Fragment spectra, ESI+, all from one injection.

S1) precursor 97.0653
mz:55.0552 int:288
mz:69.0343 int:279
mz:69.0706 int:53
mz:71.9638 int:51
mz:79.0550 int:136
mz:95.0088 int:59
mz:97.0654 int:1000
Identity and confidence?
Ion formula C6H9O+; adduct and structure open. RT = 18.7 min.
Fragment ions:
- 55.0552 C4H7+ (loss of C2H2O)
- 69.0343 C4H5O+ (loss of C2H4)
- 69.0706 C5H9+ (loss of CO)
- 79.0550 C6H7+ (loss of H2O)
- 97.0654 precursor

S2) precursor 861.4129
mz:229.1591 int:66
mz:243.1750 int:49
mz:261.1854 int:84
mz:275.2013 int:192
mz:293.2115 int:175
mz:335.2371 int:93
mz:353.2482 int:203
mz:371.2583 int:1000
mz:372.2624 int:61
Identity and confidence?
No annotation. RT = 18.7 min

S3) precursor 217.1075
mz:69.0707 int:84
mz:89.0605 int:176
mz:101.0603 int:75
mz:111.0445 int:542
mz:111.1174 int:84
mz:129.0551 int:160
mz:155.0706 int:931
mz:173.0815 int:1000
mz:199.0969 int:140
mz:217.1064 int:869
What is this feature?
No confident match or formula. RT = 18.8 min

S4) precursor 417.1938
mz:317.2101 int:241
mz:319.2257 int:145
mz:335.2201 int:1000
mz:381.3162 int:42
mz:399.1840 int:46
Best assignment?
Not annotated. RT = 18.8 min

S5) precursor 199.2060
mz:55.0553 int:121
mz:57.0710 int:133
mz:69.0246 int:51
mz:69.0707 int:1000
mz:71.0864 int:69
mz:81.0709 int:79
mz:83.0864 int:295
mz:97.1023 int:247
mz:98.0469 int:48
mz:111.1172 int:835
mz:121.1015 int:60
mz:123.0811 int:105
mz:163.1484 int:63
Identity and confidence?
Ion C13H27O+, likely [M+H]+ of C13H26O; structure open. RT = 18.9 min.
Fragment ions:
- 55.0553 C4H7+ (loss of C9H20O)
- 57.0710 C4H9+ (loss of C9H18O)
- 69.0707 C5H9+ (loss of C8H18O)
- 71.0864 C5H11+ (loss of C8H16O)
- 81.0709 C6H9+ (loss of C7H18O)
- 83.0864 C6H11+ (loss of C7H16O)
- 97.1023 C7H13+ (loss of C6H14O)
- 111.1172 C8H15+ (loss of C5H12O)

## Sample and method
Species: Mus musculus
Mass spectrometer: Q-Exactive
Study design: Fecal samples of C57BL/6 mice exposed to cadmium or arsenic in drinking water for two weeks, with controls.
Method: nanoLC Q-Exactive positive DDA
Material: feces
Medium: drinking water
Strain: C57BL/6
Time: 2 weeks exposure
Title: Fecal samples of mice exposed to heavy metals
